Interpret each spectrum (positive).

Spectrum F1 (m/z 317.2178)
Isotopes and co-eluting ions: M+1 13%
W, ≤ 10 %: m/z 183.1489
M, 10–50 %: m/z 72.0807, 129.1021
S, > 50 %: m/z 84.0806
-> C14H29N4O4+; most likely C14H28N4O4 as [M+H]+. No structure assigned. Likely class: Polypeptides. Confidence 0.98. RT 11.8 min. CE 50.
Fragment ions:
  72.0807 C4H10N+
  84.0806 C5H10N+
  129.1021 C6H13N2O+
  183.1489 C10H19N2O+

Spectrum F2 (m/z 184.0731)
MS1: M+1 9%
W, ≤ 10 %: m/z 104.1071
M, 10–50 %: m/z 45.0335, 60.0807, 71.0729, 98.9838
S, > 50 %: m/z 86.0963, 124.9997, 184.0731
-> The ion is C5H15NO4P+. Confidence 1.00. RT 11.8 min. CE 50.
Fragment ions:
  45.0335 C2H5O+
  60.0807 C3H10N+
  86.0963 C5H12N+
  98.9838 H4O4P+
  104.1071 C5H14NO+
  124.9997 C2H6O4P+
  184.0731 C5H15NO4P+ (precursor)

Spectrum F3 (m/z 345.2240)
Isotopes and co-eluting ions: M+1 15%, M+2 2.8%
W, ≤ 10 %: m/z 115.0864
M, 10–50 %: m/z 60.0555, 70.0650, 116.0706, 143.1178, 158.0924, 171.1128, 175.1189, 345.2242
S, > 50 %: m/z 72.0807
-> C14H29N6O4+; most likely C14H28N6O4 as [M+H]+. No structure assigned. Likely class: Polypeptides. Confidence 1.00. RT 11.8 min. CE 50.
Possible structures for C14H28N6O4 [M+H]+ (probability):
  alanylvalylarginine, CC(N)C(=O)NC(C(=O)NC(CCCN=C(N)N)C(=O)O)C(C)C: 0.38
  other: 0.62
Fragment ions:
  70.0650 C4H8N+
  72.0807 C4H10N+
  115.0864 C5H11N2O+
  116.0706 C5H10NO2+
  143.1178 C7H15N2O+
  158.0924 C6H12N3O2+
  171.1128 C8H15N2O2+
  175.1189 C6H15N4O2+
  345.2242 C14H29N6O4+ (precursor)

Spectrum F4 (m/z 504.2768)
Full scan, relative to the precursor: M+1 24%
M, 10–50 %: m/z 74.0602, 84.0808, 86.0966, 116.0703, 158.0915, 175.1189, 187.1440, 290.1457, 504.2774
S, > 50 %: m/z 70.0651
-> C20H38N7O8+; most likely C20H37N7O8 as [M+H]+. No structure assigned. Confidence 0.94. RT 11.8 min. CE 50.
Fragment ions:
  70.0651 C4H8N+
  74.0602 C3H8NO+
  84.0808 C5H10N+
  86.0966 C5H12N+
  116.0703 C5H10NO2+
  158.0915 C6H12N3O2+
  175.1189 C6H15N4O2+
  187.1440 C9H19N2O2+
  290.1457 C10H20N5O5+
  504.2774 C20H38N7O8+ (precursor)

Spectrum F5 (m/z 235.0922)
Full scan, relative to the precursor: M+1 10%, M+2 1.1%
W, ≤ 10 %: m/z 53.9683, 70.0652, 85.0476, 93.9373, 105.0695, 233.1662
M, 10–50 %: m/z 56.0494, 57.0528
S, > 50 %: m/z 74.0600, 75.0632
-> C8H15N2O6+; most likely C8H14N2O6 as [M+H]+. No structure assigned. Likely class: Carboxylic acids and derivatives. Confidence 0.99. RT 11.8 min. CE 50.
Possible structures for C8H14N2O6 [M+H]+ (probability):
  Thr-Asp, CC(O)C(N)C(=O)NC(CC(=O)O)C(=O)O: 0.26
  other: 0.74
Fragment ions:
  56.0494 C3H6N+
  70.0652 C4H8N+
  74.0600 C3H8NO+

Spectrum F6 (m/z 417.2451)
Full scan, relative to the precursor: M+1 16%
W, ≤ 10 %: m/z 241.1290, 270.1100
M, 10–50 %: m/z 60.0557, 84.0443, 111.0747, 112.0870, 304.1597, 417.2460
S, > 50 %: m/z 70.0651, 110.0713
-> C17H33N6O6+; most likely C17H32N6O6 as [M+H]+. No structure assigned. Likely class: Polypeptides. Confidence 0.94. RT 11.8 min. CE 50.
Possible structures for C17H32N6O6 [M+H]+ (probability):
  Arg-Glu-Ile, CCC(C)C(NC(=O)C(CCC(=O)O)NC(=O)C(N)CCCN=C(N)N)C(=O)O: 0.05
  Arg-Glu-Leu, CC(C)CC(NC(=O)C(CCC(=O)O)NC(=O)C(N)CCCN=C(N)N)C(=O)O: 0.05
  other: 0.90
Fragment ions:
  70.0651 C4H8N+
  84.0443 C4H6NO+
  110.0713 C5H8N3+
  112.0870 C5H10N3+
  241.1290 C10H17N4O3+
  417.2460 C17H33N6O6+ (precursor)

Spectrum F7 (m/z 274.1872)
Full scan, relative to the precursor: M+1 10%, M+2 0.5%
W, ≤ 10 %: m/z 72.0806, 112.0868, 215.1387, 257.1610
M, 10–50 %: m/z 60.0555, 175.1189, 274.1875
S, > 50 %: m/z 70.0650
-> C11H24N5O3+; most likely C11H23N5O3 as [M+H]+. No structure assigned. Likely class: Carboxylic acids and derivatives. Confidence 1.00. RT 11.8 min. CE 50.
Possible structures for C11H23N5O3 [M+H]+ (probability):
  Arg-Val, CC(C)C(NC(=O)C(N)CCCNC(=N)N)C(=O)O: 0.16
  other: 0.84
Fragment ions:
  70.0650 C4H8N+
  72.0806 C4H10N+
  112.0868 C5H10N3+
  175.1189 C6H15N4O2+
  215.1387 C10H19N2O3+
  257.1610 C11H21N4O3+
  274.1875 C11H24N5O3+ (precursor)

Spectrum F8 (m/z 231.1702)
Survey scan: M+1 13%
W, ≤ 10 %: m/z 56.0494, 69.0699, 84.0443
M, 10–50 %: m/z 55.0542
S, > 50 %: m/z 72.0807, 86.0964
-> C11H23N2O3+; most likely C11H22N2O3 as [M+H]+. No structure assigned. Likely class: Carboxylic acids and derivatives. Confidence 1.00. RT 11.8 min. CE 50.
Fragment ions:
  55.0542 C4H7+
  56.0494 C3H6N+
  69.0699 C5H9+
  72.0807 C4H10N+
  84.0443 C4H6NO+
  86.0964 C5H12N+

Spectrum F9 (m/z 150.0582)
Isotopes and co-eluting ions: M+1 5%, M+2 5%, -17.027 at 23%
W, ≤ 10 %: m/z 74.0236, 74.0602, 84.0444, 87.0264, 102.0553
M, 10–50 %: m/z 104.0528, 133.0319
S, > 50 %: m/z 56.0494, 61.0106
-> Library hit: Methionine; C5H11NO2S; [M+H]+; CSCCC(N)C(=O)O. Compound class: Organic acids and derivatives > Carboxylic acids and derivatives. RT 11.8 min. CE 50.
Fragment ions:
  56.0494 C3H6N+
  61.0106 C2H5S+
  74.0236 C2H4NO2+
  74.0602 C3H8NO+
  84.0444 C4H6NO+
  87.0264 C4H7S+
  102.0553 C4H8NO2+
  104.0528 C4H10NS+
  133.0319 C5H9O2S+

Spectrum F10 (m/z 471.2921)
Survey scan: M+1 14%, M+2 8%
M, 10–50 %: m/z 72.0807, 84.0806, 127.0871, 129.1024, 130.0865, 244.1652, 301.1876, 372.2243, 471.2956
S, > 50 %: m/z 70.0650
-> C21H39N6O6+; most likely C21H38N6O6 as [M+H]+. No structure assigned. Likely class: Polypeptides. Confidence 0.99. RT 11.8 min. CE 50.
Possible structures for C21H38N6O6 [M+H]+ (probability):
  CC(NC(=O)C(N)C(C)C)C(=O)NCC(=O)N1CCCC1C(=O)NC(CCCCN)C(=O)O (in silico): 0.20
  other: 0.80
Fragment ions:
  70.0650 C4H8N+
  72.0807 C4H10N+
  84.0806 C5H10N+
  127.0871 C6H11N2O+
  129.1024 C6H13N2O+
  130.0865 C6H12NO2+
  244.1652 C11H22N3O3+
  301.1876 C13H25N4O4+
  372.2243 C16H30N5O5+
  471.2956 C21H39N6O6+ (precursor)

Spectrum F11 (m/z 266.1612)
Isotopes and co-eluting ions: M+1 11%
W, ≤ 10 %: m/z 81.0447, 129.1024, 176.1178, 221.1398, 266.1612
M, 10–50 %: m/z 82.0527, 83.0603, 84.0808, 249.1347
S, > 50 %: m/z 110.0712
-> The ion is C12H20N5O2+. Likely class: Carboxylic acids and derivatives. Confidence 0.95. RT 11.8 min. CE 50.
Fragment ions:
  81.0447 C4H5N2+
  83.0603 C4H7N2+
  84.0808 C5H10N+
  110.0712 C5H8N3+
  129.1024 C6H13N2O+
  176.1178 C10H14N3+
  249.1347 C12H17N4O2+
  266.1612 C12H20N5O2+ (precursor)

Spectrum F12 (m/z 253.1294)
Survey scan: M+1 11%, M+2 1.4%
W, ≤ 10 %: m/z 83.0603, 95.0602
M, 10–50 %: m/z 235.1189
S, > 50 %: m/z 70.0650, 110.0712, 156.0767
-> The ion is C11H17N4O3+. Likely class: Carboxylic acids and derivatives. Confidence 1.00. RT 11.8 min. CE 50.
Fragment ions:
  70.0650 C4H8N+
  83.0603 C4H7N2+
  95.0602 C5H7N2+
  110.0712 C5H8N3+
  156.0767 C6H10N3O2+
  235.1189 C11H15N4O2+

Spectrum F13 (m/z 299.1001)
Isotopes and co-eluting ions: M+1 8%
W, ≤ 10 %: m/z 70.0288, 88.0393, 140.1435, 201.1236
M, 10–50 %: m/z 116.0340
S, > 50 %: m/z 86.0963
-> C9H20N2O7P+; most likely C9H19N2O7P as [M+H]+. No structure assigned. Likely class: Carboxylic acids and derivatives. Confidence 0.98. RT 11.8 min. CE 50.
Possible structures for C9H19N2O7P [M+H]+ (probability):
  CCC(C)C(N)C(=O)NC(COP(=O)(O)O)C(=O)O (in silico): 0.19
  CC(C)CC(N)C(=O)NC(COP(=O)(O)O)C(=O)O (in silico): 0.04
  other: 0.77
Fragment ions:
  70.0288 C3H4NO+
  86.0963 C5H12N+
  88.0393 C3H6NO2+
  116.0340 C4H6NO3+
  140.1435 C9H18N+
  201.1236 C9H17N2O3+

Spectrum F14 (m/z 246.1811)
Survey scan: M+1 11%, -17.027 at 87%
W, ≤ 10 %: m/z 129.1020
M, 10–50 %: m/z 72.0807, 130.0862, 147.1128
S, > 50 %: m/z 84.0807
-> C11H24N3O3+; most likely C11H23N3O3 as [M+H]+. No structure assigned. Likely class: Carboxylic acids and derivatives. Confidence 0.99. RT 11.8 min. CE 50.
Possible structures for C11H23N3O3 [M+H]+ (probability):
  Lysylvaline, CC(C)C(NC(=O)C(N)CCCCN)C(=O)O: 0.30
  Valyllysine, CC(C)C(N)C(=O)NC(CCCCN)C(=O)O: 0.05
  other: 0.65
Fragment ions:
  72.0807 C4H10N+
  84.0807 C5H10N+
  129.1020 C6H13N2O+
  130.0862 C6H12NO2+
  147.1128 C6H15N2O2+

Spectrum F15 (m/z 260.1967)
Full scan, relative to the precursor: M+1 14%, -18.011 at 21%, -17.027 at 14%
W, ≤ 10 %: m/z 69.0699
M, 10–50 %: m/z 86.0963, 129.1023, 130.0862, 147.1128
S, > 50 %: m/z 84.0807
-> H-Lys-Leu-OH, C12H25N3O3, [M+H]+, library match (level 2). SMILES CC(C)CC(NC(=O)C(N)CCCCN)C(=O)O The spectrum does not separate it from isoleucyl-lysine (CCC(C)C(N)C(=O)NC(CCCCN)C(=O)O). Compound class: Carboxylic acids and derivatives. RT 11.8 min. CE 50.
Fragment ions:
  84.0807 C5H10N+
  86.0963 C5H12N+
  129.1023 C6H13N2O+
  130.0862 C6H12NO2+
  147.1128 C6H15N2O2+

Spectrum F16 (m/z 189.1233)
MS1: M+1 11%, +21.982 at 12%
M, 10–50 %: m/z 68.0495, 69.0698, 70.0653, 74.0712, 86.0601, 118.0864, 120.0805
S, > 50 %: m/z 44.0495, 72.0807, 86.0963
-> The ion is C8H17N2O3+. Likely class: Carboxylic acids and derivatives. Possibly formed in the source. Confidence 1.00. RT 11.8 min. CE 50.
Fragment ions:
  44.0495 C2H6N+
  68.0495 C4H6N+
  69.0698 C5H9+
  70.0653 C4H8N+
  72.0807 C4H10N+
  86.0601 C4H8NO+
  86.0963 C5H12N+
  118.0864 C5H12NO2+

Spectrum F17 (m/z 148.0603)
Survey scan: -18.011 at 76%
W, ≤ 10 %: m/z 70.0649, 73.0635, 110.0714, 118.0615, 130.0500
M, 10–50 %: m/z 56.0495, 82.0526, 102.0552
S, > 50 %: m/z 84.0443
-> The ion is C5H10NO4+. Likely class: Carboxylic acids and derivatives. Possibly formed in the source. Confidence 1.00. RT 11.8 min. CE 50.
Fragment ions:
  56.0495 C3H6N+
  70.0649 C4H8N+
  84.0443 C4H6NO+
  102.0552 C4H8NO2+
  130.0500 C5H8NO3+

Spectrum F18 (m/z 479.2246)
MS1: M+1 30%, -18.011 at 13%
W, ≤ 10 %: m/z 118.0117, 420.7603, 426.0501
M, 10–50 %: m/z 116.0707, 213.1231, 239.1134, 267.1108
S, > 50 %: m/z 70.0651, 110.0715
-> C21H31N6O7+; most likely C21H30N6O7 as [M+H]+. No structure assigned. Confidence 0.99. RT 11.8 min. CE 50.
Fragment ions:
  70.0651 C4H8N+
  110.0715 C5H8N3+
  116.0707 C5H10NO2+
  213.1231 C10H17N2O3+
  239.1134 C10H15N4O3+

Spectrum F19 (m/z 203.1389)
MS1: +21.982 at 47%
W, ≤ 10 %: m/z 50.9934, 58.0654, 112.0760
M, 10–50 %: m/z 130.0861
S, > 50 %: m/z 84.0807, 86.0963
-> The ion is C9H19N2O3+. Confidence 0.98. RT 11.8 min. CE 50.
Fragment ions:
  58.0654 C3H8N+
  84.0807 C5H10N+
  86.0963 C5H12N+
  112.0760 C6H10NO+
  130.0861 C6H12NO2+

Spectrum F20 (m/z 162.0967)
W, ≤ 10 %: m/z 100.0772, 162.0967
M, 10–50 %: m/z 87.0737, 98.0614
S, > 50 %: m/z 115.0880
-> Unassigned. RT 11.9 min. CE 50.

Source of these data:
Source: Escherichia coli
Mass spectrometer: Thermo Orbitrap Exploris 240
Sample: time: 0 h; material: culture supernatant; dose: 4x MIC; strain: clinical isolate
Title: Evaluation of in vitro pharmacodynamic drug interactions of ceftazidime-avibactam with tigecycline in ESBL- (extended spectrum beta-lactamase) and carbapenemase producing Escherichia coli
